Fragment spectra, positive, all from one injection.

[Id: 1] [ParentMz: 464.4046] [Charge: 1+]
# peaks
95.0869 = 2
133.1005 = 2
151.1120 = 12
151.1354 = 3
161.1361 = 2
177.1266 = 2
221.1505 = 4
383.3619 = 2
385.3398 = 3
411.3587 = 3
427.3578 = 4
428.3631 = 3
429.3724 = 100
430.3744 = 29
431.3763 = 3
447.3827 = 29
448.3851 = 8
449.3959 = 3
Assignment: Likely formula C29H50O3 ([M+NH4]+, ion C29H54NO3+). Retention time: 9.5 min.
Assigned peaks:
151.1120 C10H15O+
221.1505 C14H21O2+
429.3724 C29H49O2+ loss of H2O + NH3
447.3827 C29H51O3+ loss of NH3

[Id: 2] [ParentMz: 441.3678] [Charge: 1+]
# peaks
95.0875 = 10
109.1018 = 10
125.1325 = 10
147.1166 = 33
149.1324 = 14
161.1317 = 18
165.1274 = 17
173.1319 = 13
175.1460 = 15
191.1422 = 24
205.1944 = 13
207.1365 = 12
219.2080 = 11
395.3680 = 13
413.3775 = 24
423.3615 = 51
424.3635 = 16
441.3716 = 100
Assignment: The ion is C30H49O2+. Class: Prenol lipids. Retention time: 10.8 min.
Assigned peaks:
109.1018 C8H13+
125.1325 C9H17+
147.1166 C11H15+
165.1274 C11H17O+
173.1319 C13H17+
191.1422 C13H19O+
205.1944 C15H25+
207.1365 C13H19O2+
219.2080 C16H27+
395.3680 C29H47+ loss of CH2O2
413.3775 C29H49O+ loss of CO
423.3615 C30H47O+ loss of H2O
441.3716 C30H49O2+ (precursor)

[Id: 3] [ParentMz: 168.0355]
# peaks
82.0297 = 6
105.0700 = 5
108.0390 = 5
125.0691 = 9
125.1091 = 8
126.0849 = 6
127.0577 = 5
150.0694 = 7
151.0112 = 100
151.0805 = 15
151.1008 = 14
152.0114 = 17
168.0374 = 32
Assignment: Unknown. Retention time: 10.1 min.

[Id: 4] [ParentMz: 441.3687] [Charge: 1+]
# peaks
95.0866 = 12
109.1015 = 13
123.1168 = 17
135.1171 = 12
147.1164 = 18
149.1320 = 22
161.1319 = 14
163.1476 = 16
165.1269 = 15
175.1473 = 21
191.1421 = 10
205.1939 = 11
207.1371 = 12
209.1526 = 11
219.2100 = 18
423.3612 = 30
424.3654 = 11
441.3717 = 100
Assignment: The ion is C30H49O2+. Retention time: 10.7 min.
Assigned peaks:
95.0866 C7H11+
109.1015 C8H13+
147.1164 C11H15+
165.1269 C11H17O+
191.1421 C13H19O+
205.1939 C15H25+
207.1371 C13H19O2+
209.1526 C13H21O2+
219.2100 C16H27+
423.3612 C30H47O+ loss of H2O
441.3717 C30H49O2+ (precursor)

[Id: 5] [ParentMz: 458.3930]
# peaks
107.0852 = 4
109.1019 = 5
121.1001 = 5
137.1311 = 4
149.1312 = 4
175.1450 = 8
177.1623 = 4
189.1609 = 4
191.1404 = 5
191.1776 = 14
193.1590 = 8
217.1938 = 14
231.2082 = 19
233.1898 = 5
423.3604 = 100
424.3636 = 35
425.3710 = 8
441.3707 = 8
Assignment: Unknown. Retention time: 11.0 min.

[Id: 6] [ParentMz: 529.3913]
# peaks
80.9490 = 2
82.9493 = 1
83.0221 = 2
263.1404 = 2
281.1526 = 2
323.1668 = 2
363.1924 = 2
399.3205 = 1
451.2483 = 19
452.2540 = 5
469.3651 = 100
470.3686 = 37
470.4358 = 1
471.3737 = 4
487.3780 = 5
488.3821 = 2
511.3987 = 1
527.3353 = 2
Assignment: No annotation. Retention time: 8.8 min.

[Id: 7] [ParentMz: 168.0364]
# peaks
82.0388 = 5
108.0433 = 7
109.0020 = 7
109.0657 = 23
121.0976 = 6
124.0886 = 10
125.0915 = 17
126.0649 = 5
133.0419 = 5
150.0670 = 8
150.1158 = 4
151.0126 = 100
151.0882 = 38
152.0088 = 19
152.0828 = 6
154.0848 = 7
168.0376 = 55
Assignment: No annotation. Retention time: 8.4 min.

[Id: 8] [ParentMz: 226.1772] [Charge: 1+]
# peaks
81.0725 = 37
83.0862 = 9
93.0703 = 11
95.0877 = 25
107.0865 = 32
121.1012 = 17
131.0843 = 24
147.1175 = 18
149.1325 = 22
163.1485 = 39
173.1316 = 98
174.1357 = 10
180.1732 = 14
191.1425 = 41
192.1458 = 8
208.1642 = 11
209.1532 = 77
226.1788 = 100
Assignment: The ion is C13H24NO2+. Retention time: 9.0 min.
Assigned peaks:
83.0862 C6H11+
93.0703 C7H9+
107.0865 C8H11+
131.0843 C10H11+ loss of C3H13NO2
147.1175 C11H15+ loss of C2H9NO2
173.1316 C13H17+ loss of 2 H2O + NH3
180.1732 C12H22N+ loss of CH2O2
191.1425 C13H19O+ loss of H2O + NH3
209.1532 C13H21O2+ loss of NH3
226.1788 C13H24NO2+ (precursor)

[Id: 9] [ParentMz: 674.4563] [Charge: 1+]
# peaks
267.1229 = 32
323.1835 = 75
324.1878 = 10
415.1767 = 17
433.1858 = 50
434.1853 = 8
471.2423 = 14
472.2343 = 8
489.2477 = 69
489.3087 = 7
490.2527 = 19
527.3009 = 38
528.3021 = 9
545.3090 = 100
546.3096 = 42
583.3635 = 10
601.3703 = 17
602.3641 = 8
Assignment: The ion is C39H64NO8+. Class: Benzene and substituted derivatives. Retention time: 8.9 min.
Assigned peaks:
267.1229 C14H19O5+
323.1835 C18H27O5+
433.1858 C23H29O8+
489.2477 C27H37O8+
545.3090 C31H45O8+
601.3703 C35H53O8+ loss of C4H11N
602.3641 C34H52NO8+ loss of C5H12

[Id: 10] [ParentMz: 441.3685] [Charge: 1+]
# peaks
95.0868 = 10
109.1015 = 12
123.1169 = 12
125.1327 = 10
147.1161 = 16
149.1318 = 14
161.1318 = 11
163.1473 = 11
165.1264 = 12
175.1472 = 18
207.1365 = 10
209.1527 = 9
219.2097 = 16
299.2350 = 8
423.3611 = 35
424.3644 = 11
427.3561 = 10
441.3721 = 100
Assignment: The ion is C30H49O2+. Retention time: 10.7 min.
Assigned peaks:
95.0868 C7H11+
109.1015 C8H13+
125.1327 C9H17+
147.1161 C11H15+
165.1264 C11H17O+
207.1365 C13H19O2+
209.1527 C13H21O2+
219.2097 C16H27+
299.2350 C21H31O+
423.3611 C30H47O+ loss of H2O
427.3561 C29H47O2+ loss of CH2
441.3721 C30H49O2+ (precursor)

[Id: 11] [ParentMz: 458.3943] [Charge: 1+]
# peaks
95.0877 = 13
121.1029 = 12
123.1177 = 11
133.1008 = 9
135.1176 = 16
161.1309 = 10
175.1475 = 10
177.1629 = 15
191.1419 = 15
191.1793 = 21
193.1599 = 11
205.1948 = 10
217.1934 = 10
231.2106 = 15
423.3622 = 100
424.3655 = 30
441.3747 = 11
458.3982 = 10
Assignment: Likely formula C30H48O2 ([M+NH4]+, ion C30H52NO2+). Class: Prenol lipids. Retention time: 11.2 min.
Assigned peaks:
133.1008 C10H13+
177.1629 C13H21+
191.1419 C13H19O+
193.1599 C13H21O+
205.1948 C15H25+
217.1934 C16H25+
231.2106 C17H27+
423.3622 C30H47O+ loss of H2O + NH3
441.3747 C30H49O2+ loss of NH3
458.3982 C30H52NO2+ (precursor)

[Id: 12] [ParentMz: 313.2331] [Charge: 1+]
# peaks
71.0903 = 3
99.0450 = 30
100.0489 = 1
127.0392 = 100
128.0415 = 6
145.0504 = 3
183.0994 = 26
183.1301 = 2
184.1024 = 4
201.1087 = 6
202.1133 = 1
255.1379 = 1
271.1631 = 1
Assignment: Likely formula C18H32O4 ([M+H]+, ion C18H33O4+). Class: Fatty Acyls. Retention time: 8.6 min.
Assigned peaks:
99.0450 C5H7O2+
127.0392 C6H7O3+
183.0994 C10H15O3+

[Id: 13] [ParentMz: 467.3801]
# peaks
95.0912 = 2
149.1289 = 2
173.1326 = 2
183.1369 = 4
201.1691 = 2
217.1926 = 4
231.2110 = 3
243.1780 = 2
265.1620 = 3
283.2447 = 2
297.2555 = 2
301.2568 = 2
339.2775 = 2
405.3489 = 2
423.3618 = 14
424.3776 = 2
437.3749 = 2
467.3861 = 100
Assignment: No confident match or formula. Retention time: 10.9 min.

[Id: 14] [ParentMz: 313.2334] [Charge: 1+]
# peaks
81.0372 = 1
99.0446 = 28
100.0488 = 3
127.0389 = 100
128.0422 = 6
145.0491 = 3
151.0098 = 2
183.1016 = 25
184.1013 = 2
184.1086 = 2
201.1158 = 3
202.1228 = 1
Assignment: Likely formula C18H32O4 ([M+H]+, ion C18H33O4+). Class: Fatty Acyls. Retention time: 8.6 min.
Assigned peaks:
99.0446 C5H7O2+
127.0389 C6H7O3+
183.1016 C10H15O3+

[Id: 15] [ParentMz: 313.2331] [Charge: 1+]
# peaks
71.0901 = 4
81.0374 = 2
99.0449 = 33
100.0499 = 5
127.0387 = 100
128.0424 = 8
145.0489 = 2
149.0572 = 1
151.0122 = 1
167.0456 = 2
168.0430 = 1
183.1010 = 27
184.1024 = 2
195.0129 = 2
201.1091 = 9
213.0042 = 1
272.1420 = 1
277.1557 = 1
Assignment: Likely formula C18H32O4 ([M+H]+, ion C18H33O4+). Class: Fatty Acyls. Retention time: 8.5 min.
Assigned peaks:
99.0449 C5H7O2+
127.0387 C6H7O3+
183.1010 C10H15O3+

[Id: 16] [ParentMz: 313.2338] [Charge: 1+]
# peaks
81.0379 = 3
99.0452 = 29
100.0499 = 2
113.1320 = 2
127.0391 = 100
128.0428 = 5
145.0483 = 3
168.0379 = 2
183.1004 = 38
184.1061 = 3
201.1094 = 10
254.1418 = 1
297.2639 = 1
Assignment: Likely formula C18H32O4 ([M+H]+, ion C18H33O4+). Class: Fatty Acyls. Retention time: 8.6 min.
Assigned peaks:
99.0452 C5H7O2+
127.0391 C6H7O3+
183.1004 C10H15O3+
201.1094 C10H17O4+

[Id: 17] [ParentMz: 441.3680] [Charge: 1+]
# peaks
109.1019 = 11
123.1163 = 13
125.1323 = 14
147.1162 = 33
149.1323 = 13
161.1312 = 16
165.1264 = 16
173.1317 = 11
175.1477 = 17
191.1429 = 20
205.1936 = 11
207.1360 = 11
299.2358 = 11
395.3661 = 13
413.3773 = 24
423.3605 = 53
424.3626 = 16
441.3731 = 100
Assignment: The ion is C30H49O2+. Class: Prenol lipids. Retention time: 10.8 min.
Assigned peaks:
109.1019 C8H13+
125.1323 C9H17+
147.1162 C11H15+
165.1264 C11H17O+
173.1317 C13H17+
191.1429 C13H19O+
205.1936 C15H25+
207.1360 C13H19O2+
299.2358 C21H31O+
395.3661 C29H47+ loss of CH2O2
413.3773 C29H49O+ loss of CO
423.3605 C30H47O+ loss of H2O
441.3731 C30H49O2+ (precursor)

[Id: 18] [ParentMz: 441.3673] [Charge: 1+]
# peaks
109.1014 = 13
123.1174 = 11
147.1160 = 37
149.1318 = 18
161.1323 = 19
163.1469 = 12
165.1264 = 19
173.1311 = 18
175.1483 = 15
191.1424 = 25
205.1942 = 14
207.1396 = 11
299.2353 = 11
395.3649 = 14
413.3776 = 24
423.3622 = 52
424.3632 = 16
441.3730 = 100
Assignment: The ion is C30H49O2+. Class: Prenol lipids. Retention time: 10.9 min.
Assigned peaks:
109.1014 C8H13+
147.1160 C11H15+
165.1264 C11H17O+
173.1311 C13H17+
191.1424 C13H19O+
205.1942 C15H25+
207.1396 C13H19O2+
299.2353 C21H31O+
395.3649 C29H47+ loss of CH2O2
413.3776 C29H49O+ loss of CO
423.3622 C30H47O+ loss of H2O
441.3730 C30H49O2+ (precursor)

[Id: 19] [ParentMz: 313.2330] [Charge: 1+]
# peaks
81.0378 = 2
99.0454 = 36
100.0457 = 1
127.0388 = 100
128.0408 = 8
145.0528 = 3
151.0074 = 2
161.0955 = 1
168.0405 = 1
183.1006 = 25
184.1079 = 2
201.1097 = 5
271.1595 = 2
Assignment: Likely formula C18H32O4 ([M+H]+, ion C18H33O4+). Class: Fatty Acyls. Retention time: 8.5 min.
Assigned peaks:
99.0454 C5H7O2+
127.0388 C6H7O3+
183.1006 C10H15O3+
201.1097 C10H17O4+

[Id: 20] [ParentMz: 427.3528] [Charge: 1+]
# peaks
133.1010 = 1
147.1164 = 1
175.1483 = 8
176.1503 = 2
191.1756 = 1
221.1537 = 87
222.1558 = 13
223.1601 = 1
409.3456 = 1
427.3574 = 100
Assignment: Formula C24H46N2O4 ([M+H]+), rings plus double bonds: 3. No structure assigned. Retention time: 10.2 min.
Assigned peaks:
221.1537 C14H21O2+

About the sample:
Source given for the study: eudicotyledons
Acquired on: Maxis II q-TOF
Preparation in this study: Plant extracts analysed on a Maxis II q-TOF with MS2 acquisition; solvent blanks and pooled QC injections interspersed.
Project: Various plant parts
Repository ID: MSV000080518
